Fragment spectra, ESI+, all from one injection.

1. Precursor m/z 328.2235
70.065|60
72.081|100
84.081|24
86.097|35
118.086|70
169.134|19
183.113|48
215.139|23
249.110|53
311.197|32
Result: C16H30N3O4+; most likely C16H29N3O4 as [M+H]+. No structure assigned. Observed at 2.3 min.
Fragment ions: 70.065 C4H8N+ | 72.081 C4H10N+ | 84.081 C5H10N+ | 86.097 C5H12N+ | 118.086 C5H12NO2+ | 169.134 C9H17N2O+ | 183.113 C9H15N2O2+ | 215.139 C10H19N2O3+ | 311.197 C16H27N2O4+ (NH3 lost)

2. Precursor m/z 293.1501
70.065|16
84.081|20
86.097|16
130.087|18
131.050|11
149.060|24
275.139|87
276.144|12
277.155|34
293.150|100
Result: Ion formula probably C15H21N2O4+. Observed at 2.2 min.
Fragment ions: 70.065 C4H8N+ | 84.081 C5H10N+ | 86.097 C5H12N+ | 130.087 C6H12NO2+ | 131.050 C9H7O+ | 149.060 C9H9O2+ | 275.139 C15H19N2O3+ (H2O lost) | 293.150 C15H21N2O4+ (precursor)

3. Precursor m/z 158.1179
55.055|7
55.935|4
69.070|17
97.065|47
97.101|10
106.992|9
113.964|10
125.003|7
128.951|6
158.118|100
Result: Ion formula C8H16NO2+; adduct and structure open. Observed at 2.2 min.
Fragment ions: 55.055 C4H7+ | 69.070 C5H9+ (C3H7NO2 lost) | 97.065 C6H9O+ (C2H7NO lost) | 97.101 C7H13+ (CH3NO2 lost) | 158.118 C8H16NO2+ (precursor)

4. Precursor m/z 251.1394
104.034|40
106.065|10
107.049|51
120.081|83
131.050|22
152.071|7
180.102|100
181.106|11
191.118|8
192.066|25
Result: C13H19N2O3+; most likely C13H18N2O3 as [M+H]+. No structure assigned. Likely class: Carboxylic acids and derivatives. Observed at 2.4 min.
Fragment ions: 104.034 C3H6NO3+ | 106.065 C7H8N+ | 107.049 C7H7O+ | 120.081 C8H10N+ | 131.050 C9H7O+ | 152.071 C8H10NO2+ (C5H9NO lost) | 180.102 C10H14NO2+ (C3H5NO lost) | 191.118 C11H15N2O+ (C2H4O2 lost) | 192.066 C10H10NO3+ (C3H9N lost)
Possible structures for C13H18N2O3 [M+H]+ (probability): COC(=O)C(Cc1ccccc1)NC(=O)C(C)N 18% | none of these 82%

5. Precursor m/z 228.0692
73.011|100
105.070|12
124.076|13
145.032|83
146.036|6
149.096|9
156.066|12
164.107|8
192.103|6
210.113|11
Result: Ion formula probably C10H14NO3S+. Observed at 2.5 min.
Fragment ions: 73.011 C3H5S+ | 105.070 C8H9+ | 124.076 C7H10NO+ | 145.032 C6H9O2S+ (C4H5NO lost) | 149.096 C10H13O+ (HNO2S lost) | 156.066 C7H10NO3+ (C3H4S lost) | 164.107 C10H14NO+ (O2S lost)
Possible structures for C10H13NO3S [M+H]+ (probability): C=CCSCC(NC(=O)C#CC)C(=O)O (in silico) 16% | none of these 84%

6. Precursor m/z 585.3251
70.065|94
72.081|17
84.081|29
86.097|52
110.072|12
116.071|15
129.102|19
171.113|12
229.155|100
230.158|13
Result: C26H45N6O9+; most likely C26H44N6O9 as [M+H]+. No structure assigned. Observed at 2.5 min.
Fragment ions: 70.065 C4H8N+ | 72.081 C4H10N+ | 84.081 C5H10N+ | 86.097 C5H12N+ | 110.072 C5H8N3+ | 116.071 C5H10NO2+ | 129.102 C6H13N2O+ | 171.113 C8H15N2O2+ | 229.155 C11H21N2O3+

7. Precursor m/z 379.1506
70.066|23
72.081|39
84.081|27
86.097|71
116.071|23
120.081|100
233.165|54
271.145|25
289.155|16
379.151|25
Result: Best formula C18H22N2O7 as [M+H]+; not identified further. Observed at 2.4 min.
Fragment ions: 70.066 C4H8N+ | 72.081 C4H10N+ | 84.081 C5H10N+ | 86.097 C5H12N+ | 116.071 C5H10NO2+ | 120.081 C8H10N+ | 233.165 C14H21N2O+ | 271.145 C16H19N2O2+ | 289.155 C16H21N2O3+ (C2H2O4 lost) | 379.151 C18H23N2O7+ (precursor)

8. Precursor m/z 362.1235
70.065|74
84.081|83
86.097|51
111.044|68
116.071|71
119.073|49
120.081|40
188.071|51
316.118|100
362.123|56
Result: Ion formula C18H20NO7+; adduct and structure open. Observed at 2.1 min.
Fragment ions: 70.065 C4H8N+ | 84.081 C5H10N+ | 86.097 C5H12N+ | 111.044 C6H7O2+ | 116.071 C5H10NO2+ | 119.073 C8H9N+• | 120.081 C8H10N+ | 188.071 C11H10NO2+ | 316.118 C17H18NO5+ (CH2O2 lost) | 362.123 C18H20NO7+ (precursor)

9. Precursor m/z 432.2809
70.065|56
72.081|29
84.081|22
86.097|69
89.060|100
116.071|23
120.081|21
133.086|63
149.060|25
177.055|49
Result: Ion formula C18H42NO10+; adduct and structure open. Likely class: Organooxygen compounds. Observed at 2.5 min.
Fragment ions: 89.060 C4H9O2+ | 133.086 C6H13O3+ | 149.060 C9H9O2+ | 177.055 C10H9O3+

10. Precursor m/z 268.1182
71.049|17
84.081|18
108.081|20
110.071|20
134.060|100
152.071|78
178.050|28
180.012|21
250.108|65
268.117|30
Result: C13H18NO5+; most likely C13H17NO5 as [M+H]+. No structure assigned. Observed at 2.6 min.
Fragment ions: 71.049 C4H7O+ | 84.081 C5H10N+ | 108.081 C7H10N+ | 134.060 C8H8NO+ | 152.071 C8H10NO2+ | 178.050 C9H8NO3+ (C4H10O2 lost) | 250.108 C13H16NO4+ (H2O lost) | 268.117 C13H18NO5+ (precursor)

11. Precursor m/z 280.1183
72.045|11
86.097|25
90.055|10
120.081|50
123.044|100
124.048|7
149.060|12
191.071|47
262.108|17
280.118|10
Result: Ion formula C14H18NO5+; adduct and structure open. Observed at 2.6 min.
Fragment ions: 72.045 C3H6NO+ | 86.097 C5H12N+ | 90.055 C3H8NO2+ | 120.081 C8H10N+ | 123.044 C7H7O2+ | 149.060 C9H9O2+ | 191.071 C11H11O3+ (C3H7NO2 lost) | 262.108 C14H16NO4+ (H2O lost) | 280.118 C14H18NO5+ (precursor)

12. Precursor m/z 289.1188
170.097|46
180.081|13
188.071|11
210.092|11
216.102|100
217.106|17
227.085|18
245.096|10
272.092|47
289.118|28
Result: C15H17N2O4+; most likely C15H16N2O4 as [M+H]+. No structure assigned. Likely class: Harmala alkaloids. Observed at 2.4 min.
Fragment ions: 170.097 C12H12N+ | 180.081 C13H10N+ | 188.071 C11H10NO2+ | 210.092 C14H12NO+ (CH5NO3 lost) | 216.102 C13H14NO2+ (C2H3NO2 lost) | 272.092 C15H14NO4+ (NH3 lost) | 289.118 C15H17N2O4+ (precursor)
Possible structures for C15H16N2O4 [M+H]+ (probability): O=C(O)CCC1NC(C(=O)O)Cc2c1[nH]c1ccccc21 50% | O=C(O)CCC1(C(=O)O)NCCc2c1[nH]c1ccccc21 5% | none of these 45%

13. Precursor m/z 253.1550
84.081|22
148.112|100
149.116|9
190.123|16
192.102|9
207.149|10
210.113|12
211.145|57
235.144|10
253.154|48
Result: Ion formula C13H21N2O3+; adduct and structure open. Likely class: Carboxylic acids and derivatives. Observed at 2.3 min.
Fragment ions: 84.081 C5H10N+ | 148.112 C10H14N+ | 190.123 C12H16NO+ (CH5NO2 lost) | 192.102 C11H14NO2+ (C2H7NO lost) | 207.149 C12H19N2O+ (CH2O2 lost) | 210.113 C11H16NO3+ (C2H5N lost) | 211.145 C11H19N2O2+ (C2H2O lost) | 235.144 C13H19N2O2+ (H2O lost) | 253.154 C13H21N2O3+ (precursor)

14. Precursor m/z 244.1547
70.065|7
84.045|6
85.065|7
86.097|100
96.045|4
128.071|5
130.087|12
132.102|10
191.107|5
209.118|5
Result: Ion formula C12H22NO4+; adduct and structure open. Likely class: Carboxylic acids and derivatives. Observed at 2.4 min.
Fragment ions: 70.065 C4H8N+ | 84.045 C4H6NO+ | 85.065 C5H9O+ | 86.097 C5H12N+ | 96.045 C5H6NO+ | 128.071 C6H10NO2+ | 130.087 C6H12NO2+ | 132.102 C6H14NO2+ | 191.107 C12H15O2+ (2 H2O + NH3 lost) | 209.118 C12H17O3+ (H2O + NH3 lost)

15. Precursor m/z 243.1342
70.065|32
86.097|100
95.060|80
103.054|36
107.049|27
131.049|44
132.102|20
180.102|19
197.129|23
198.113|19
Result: Ion formula C11H19N2O4+; adduct and structure open. Observed at 2.2 min.
Fragment ions: 70.065 C4H8N+ | 86.097 C5H12N+ | 95.060 C5H7N2+ | 103.054 C8H7+ | 107.049 C7H7O+ | 131.049 C9H7O+ | 132.102 C6H14NO2+ | 180.102 C10H14NO2+ (CH5NO2 lost) | 197.129 C10H17N2O2+ (CH2O2 lost) | 198.113 C10H16NO3+ (CH3NO lost)

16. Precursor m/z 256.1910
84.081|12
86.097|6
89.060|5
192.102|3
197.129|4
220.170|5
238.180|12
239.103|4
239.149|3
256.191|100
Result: Ion formula C14H26NO3+; adduct and structure open. Observed at 2.2 min.
Fragment ions: 84.081 C5H10N+ | 86.097 C5H12N+ | 220.170 C14H22NO+ (2 H2O lost) | 238.180 C14H24NO2+ (H2O lost) | 256.191 C14H26NO3+ (precursor)

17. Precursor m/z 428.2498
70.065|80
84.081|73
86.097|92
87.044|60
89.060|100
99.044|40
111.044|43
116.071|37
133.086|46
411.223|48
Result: Ion formula C18H38NO10+; adduct and structure open. Observed at 2.4 min.
Fragment ions: 87.044 C4H7O2+ | 89.060 C4H9O2+ | 99.044 C5H7O2+ | 111.044 C6H7O2+ | 133.086 C6H13O3+ | 411.223 C18H35O10+ (NH3 lost)

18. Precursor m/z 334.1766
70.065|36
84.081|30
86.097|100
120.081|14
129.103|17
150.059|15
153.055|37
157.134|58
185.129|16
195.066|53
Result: Ion formula probably C17H24N3O4+. Observed at 2.2 min.
Fragment ions: 70.065 C4H8N+ | 84.081 C5H10N+ | 86.097 C5H12N+ | 120.081 C8H10N+ | 129.103 C6H13N2O+ | 153.055 C8H9O3+ | 157.134 C8H17N2O+ | 185.129 C9H17N2O2+ | 195.066 C10H11O4+

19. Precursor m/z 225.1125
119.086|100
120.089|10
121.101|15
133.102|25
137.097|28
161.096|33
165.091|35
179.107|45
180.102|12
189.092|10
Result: Ion formula C12H17O4+; adduct and structure open. Observed at 2.7 min.
Fragment ions: 119.086 C9H11+ | 121.101 C9H13+ | 133.102 C10H13+ (C2H4O4 lost) | 137.097 C9H13O+ (C3H4O3 lost) | 161.096 C11H13O+ (CH2O2 + H2O lost) | 165.091 C10H13O2+ (C2H4O2 lost) | 179.107 C11H15O2+ (CH2O2 lost) | 189.092 C12H13O2+ (2 H2O lost)

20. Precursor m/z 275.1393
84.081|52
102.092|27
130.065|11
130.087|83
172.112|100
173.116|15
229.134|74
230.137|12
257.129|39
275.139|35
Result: Ion formula C15H19N2O3+; adduct and structure open. Observed at 2.6 min.
Fragment ions: 84.081 C5H10N+ | 102.092 C5H12NO+ | 130.065 C9H8N+ | 130.087 C6H12NO2+ | 172.112 C12H14N+ | 229.134 C14H17N2O+ (CH2O2 lost) | 257.129 C15H17N2O2+ (H2O lost) | 275.139 C15H19N2O3+ (precursor)

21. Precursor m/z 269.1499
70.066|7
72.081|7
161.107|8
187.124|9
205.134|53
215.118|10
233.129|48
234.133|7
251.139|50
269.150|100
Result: C13H21N2O4+; most likely C13H20N2O4 as [M+H]+. No structure assigned. Observed at 2.2 min.
Fragment ions: 70.066 C4H8N+ | 72.081 C4H10N+ | 161.107 C10H13N2+ | 187.124 C12H15N2+ (CH6O4 lost) | 205.134 C12H17N2O+ (CH2O2 + H2O lost) | 215.118 C13H15N2O+ (3 H2O lost) | 233.129 C13H17N2O2+ (2 H2O lost) | 251.139 C13H19N2O3+ (H2O lost) | 269.150 C13H21N2O4+ (precursor)

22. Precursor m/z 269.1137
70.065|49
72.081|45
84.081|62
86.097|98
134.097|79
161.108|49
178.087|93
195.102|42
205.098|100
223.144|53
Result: C12H17N2O5+; most likely C12H16N2O5 as [M+H]+. No structure assigned. Likely class: Carboxylic acids and derivatives. Observed at 2.2 min.
Fragment ions: 70.065 C4H8N+ | 72.081 C4H10N+ | 84.081 C5H10N+ | 86.097 C5H12N+ | 134.097 C9H12N+ | 161.108 C10H13N2+ | 178.087 C10H12NO2+ (C2H5NO3 lost) | 195.102 C11H15O3+ (CH2N2O2 lost) | 205.098 C11H13N2O2+ (CH2O2 + H2O lost)

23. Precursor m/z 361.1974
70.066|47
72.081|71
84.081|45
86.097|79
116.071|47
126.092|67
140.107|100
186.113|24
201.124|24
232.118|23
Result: Ion formula probably C16H29N2O7+. Observed at 2.3 min.
Fragment ions: 70.066 C4H8N+ | 72.081 C4H10N+ | 84.081 C5H10N+ | 86.097 C5H12N+ | 116.071 C5H10NO2+ | 126.092 C7H12NO+ | 140.107 C8H14NO+ | 186.113 C9H16NO3+ | 201.124 C9H17N2O3+ | 232.118 C10H18NO5+

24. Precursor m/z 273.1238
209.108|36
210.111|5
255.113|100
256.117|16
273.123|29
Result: C15H17N2O3+; most likely C15H16N2O3 as [M+H]+. No structure assigned. Likely class: Carboxylic acids and derivatives. Observed at 2.4 min.
Fragment ions: 209.108 C14H13N2+ (CH2O2 + H2O lost) | 255.113 C15H15N2O2+ (H2O lost) | 273.123 C15H17N2O3+ (precursor)

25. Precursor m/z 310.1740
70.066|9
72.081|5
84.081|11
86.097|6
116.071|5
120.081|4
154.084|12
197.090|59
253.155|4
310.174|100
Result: C13H25N3NaO4+; most likely C13H25N3O4 as [M+Na]+. No structure assigned. Observed at 2.2 min.
Fragment ions: 70.066 C4H8N+ | 72.081 C4H10N+ | 84.081 C5H10N+ | 86.097 C5H12N+ | 116.071 C5H10NO2+ | 120.081 C8H10N+ | 154.084 C6H13NNaO2+ | 197.090 C7H14N2NaO3+ | 253.155 C13H21N2O3+ (H4NNaO lost) | 310.174 C13H25N3NaO4+ (precursor)

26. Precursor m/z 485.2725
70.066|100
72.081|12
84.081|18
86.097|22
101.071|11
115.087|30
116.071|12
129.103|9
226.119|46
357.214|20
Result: C21H37N6O7+; most likely C21H36N6O7 as [M+H]+. No structure assigned. Likely class: Polypeptides. Observed at 2.3 min.
Fragment ions: 70.066 C4H8N+ | 72.081 C4H10N+ | 84.081 C5H10N+ | 86.097 C5H12N+ | 101.071 C4H9N2O+ | 115.087 C5H11N2O+ | 116.071 C5H10NO2+ | 129.103 C6H13N2O+ | 226.119 C10H16N3O3+ | 357.214 C16H29N4O5+

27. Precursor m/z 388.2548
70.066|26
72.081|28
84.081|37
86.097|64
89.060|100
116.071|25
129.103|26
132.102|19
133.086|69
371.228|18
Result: Ion formula C16H38NO9+; adduct and structure open. Likely class: Organooxygen compounds. Observed at 2.4 min.
Fragment ions: 89.060 C4H9O2+ | 133.086 C6H13O3+ | 371.228 C16H35O9+ (NH3 lost)

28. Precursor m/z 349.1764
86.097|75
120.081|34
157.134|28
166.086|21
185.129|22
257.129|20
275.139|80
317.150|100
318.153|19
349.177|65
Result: C18H25N2O5+; most likely C18H24N2O5 as [M+H]+. No structure assigned. Observed at 2.7 min.
Fragment ions: 86.097 C5H12N+ | 120.081 C8H10N+ | 157.134 C8H17N2O+ | 166.086 C9H12NO2+ | 185.129 C9H17N2O2+ | 257.129 C15H17N2O2+ (C3H8O3 lost) | 275.139 C15H19N2O3+ (C3H6O2 lost) | 317.150 C17H21N2O4+ (CH4O lost) | 349.177 C18H25N2O5+ (precursor)

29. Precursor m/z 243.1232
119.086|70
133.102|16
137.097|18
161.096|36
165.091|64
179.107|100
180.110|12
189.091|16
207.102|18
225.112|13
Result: Ion formula C12H19O5+; adduct and structure open. Observed at 2.7 min.
Fragment ions: 119.086 C9H11+ | 133.102 C10H13+ | 137.097 C9H13O+ | 161.096 C11H13O+ (CH6O4 lost) | 165.091 C10H13O2+ (C2H6O3 lost) | 179.107 C11H15O2+ (CH2O2 + H2O lost) | 189.091 C12H13O2+ (3 H2O lost) | 207.102 C12H15O3+ (2 H2O lost) | 225.112 C12H17O4+ (H2O lost)

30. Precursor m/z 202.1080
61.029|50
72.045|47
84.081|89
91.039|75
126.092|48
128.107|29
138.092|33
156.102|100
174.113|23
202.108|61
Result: Ion formula C9H16NO4+; adduct and structure open. Observed at 2.1 min.
Fragment ions: 61.029 C2H5O2+ | 72.045 C3H6NO+ | 84.081 C5H10N+ | 91.039 C3H7O3+ | 126.092 C7H12NO+ (C2H4O3 lost) | 128.107 C7H14NO+ (C2H2O3 lost) | 138.092 C8H12NO+ (CH2O2 + H2O lost) | 156.102 C8H14NO2+ (CH2O2 lost) | 174.113 C8H16NO3+ (CO lost) | 202.108 C9H16NO4+ (precursor)

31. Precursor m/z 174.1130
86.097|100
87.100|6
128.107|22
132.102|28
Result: Level 2: N-acetyl-l-leucine | C8H15NO3 | [M+H]+ | CC(=O)NC(CC(C)C)C(=O)O Stereochemistry is not determined. Class: Organic acids and derivatives / Carboxylic acids and derivatives. Observed at 2.4 min.
Fragment ions: 86.097 C5H12N+ (C3H4O3 lost) | 128.107 C7H14NO+ (CH2O2 lost) | 132.102 C6H14NO2+ (C2H2O lost)

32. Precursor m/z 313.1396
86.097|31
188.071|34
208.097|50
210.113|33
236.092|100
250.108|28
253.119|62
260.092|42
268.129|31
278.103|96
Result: Ion formula probably C14H21N2O6+. Observed at 2.4 min.
Fragment ions: 86.097 C5H12N+ | 188.071 C11H10NO2+ | 208.097 C11H14NO3+ | 210.113 C11H16NO3+ | 236.092 C12H14NO4+ (C2H7NO2 lost) | 250.108 C13H16NO4+ (CH5NO2 lost) | 253.119 C12H17N2O4+ (C2H4O2 lost) | 260.092 C14H14NO4+ (2 H2O + NH3 lost) | 278.103 C14H16NO5+ (H2O + NH3 lost)

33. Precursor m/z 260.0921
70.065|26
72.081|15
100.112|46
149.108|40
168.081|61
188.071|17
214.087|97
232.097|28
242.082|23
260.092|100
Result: C14H14NO4+; most likely C14H13NO4 as [M+H]+. No structure assigned. Observed at 2.3 min.
Fragment ions: 70.065 C4H8N+ | 168.081 C12H10N+ (C2H4O4 lost) | 188.071 C11H10NO2+ (C3H4O2 lost) | 214.087 C13H12NO2+ (CH2O2 lost) | 232.097 C13H14NO3+ (CO lost) | 242.082 C14H12NO3+ (H2O lost) | 260.092 C14H14NO4+ (precursor)

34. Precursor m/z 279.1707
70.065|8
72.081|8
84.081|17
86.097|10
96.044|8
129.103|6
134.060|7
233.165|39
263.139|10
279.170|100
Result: C15H23N2O3+; most likely C15H22N2O3 as [M+H]+. No structure assigned. Likely class: Carboxylic acids and derivatives. Observed at 2.2 min.
Fragment ions: 70.065 C4H8N+ | 72.081 C4H10N+ | 84.081 C5H10N+ | 86.097 C5H12N+ | 96.044 C5H6NO+ | 129.103 C6H13N2O+ | 134.060 C8H8NO+ | 233.165 C14H21N2O+ (CH2O2 lost) | 263.139 C14H19N2O3+ (CH4 lost) | 279.170 C15H23N2O3+ (precursor)

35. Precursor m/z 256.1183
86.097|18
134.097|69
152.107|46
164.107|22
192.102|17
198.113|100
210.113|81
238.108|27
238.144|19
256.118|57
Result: C12H18NO5+; most likely C12H17NO5 as [M+H]+. No structure assigned. Observed at 2.7 min.
Fragment ions: 86.097 C5H12N+ | 134.097 C9H12N+ | 152.107 C9H14NO+ | 164.107 C10H14NO+ (C2H4O4 lost) | 192.102 C11H14NO2+ (CH2O2 + H2O lost) | 198.113 C10H16NO3+ (C2H2O2 lost) | 210.113 C11H16NO3+ (CH2O2 lost) | 238.108 C12H16NO4+ (H2O lost) | 256.118 C12H18NO5+ (precursor)

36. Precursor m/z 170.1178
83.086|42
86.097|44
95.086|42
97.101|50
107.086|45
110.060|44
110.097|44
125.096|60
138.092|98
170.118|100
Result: Ion formula C9H16NO2+; adduct and structure open. Observed at 2.5 min.
Fragment ions: 83.086 C6H11+ (C3H5NO2 lost) | 86.097 C5H12N+ (C4H4O2 lost) | 95.086 C7H11+ (C2H5NO2 lost) | 97.101 C7H13+ (C2H3NO2 lost) | 107.086 C8H11+ (CH5NO2 lost) | 110.060 C6H8NO+ (C3H8O lost) | 110.097 C7H12N+ (C2H4O2 lost) | 125.096 C8H13O+ (CH3NO lost) | 138.092 C8H12NO+ (CH4O lost) | 170.118 C9H16NO2+ (precursor)

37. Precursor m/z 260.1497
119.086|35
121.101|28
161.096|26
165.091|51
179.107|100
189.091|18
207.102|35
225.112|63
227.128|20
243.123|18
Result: Ion formula C12H22NO5+; adduct and structure open. Observed at 2.7 min.
Fragment ions: 119.086 C9H11+ | 121.101 C9H13+ | 161.096 C11H13O+ (CH9NO4 lost) | 165.091 C10H13O2+ (C2H9NO3 lost) | 179.107 C11H15O2+ (CH7NO3 lost) | 189.091 C12H13O2+ (H9NO3 lost) | 207.102 C12H15O3+ (2 H2O + NH3 lost) | 225.112 C12H17O4+ (H2O + NH3 lost) | 243.123 C12H19O5+ (NH3 lost)

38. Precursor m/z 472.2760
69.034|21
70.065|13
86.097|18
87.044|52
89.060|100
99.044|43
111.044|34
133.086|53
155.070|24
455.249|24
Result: C20H42NO11+; most likely C20H38O11 as [M+NH4]+. No structure assigned. Observed at 2.5 min.
Fragment ions: 69.034 C4H5O+ | 87.044 C4H7O2+ | 89.060 C4H9O2+ | 99.044 C5H7O2+ | 111.044 C6H7O2+ | 133.086 C6H13O3+ | 155.070 C8H11O3+ | 455.249 C20H39O11+ (NH3 lost)
Possible structures for C20H38O11 [M+NH4]+ (probability): OCCOCCOCCOCCOC1COC2C(OCCOCCOCCO)COC12 (in silico) 12% | OCCOCCOCCOCCOC=COC=COCCOCCOCCOCCO (in silico) 3% | none of these 85%

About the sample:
Sample origin: Homo sapiens
MS platform: Q Exactive
Preparation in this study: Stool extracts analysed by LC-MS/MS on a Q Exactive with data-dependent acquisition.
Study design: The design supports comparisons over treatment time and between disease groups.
Material: feces
Time: week 2
Clinical group: ulcerative colitis
Data set: Untargeted Metabolomics Samples UCSD
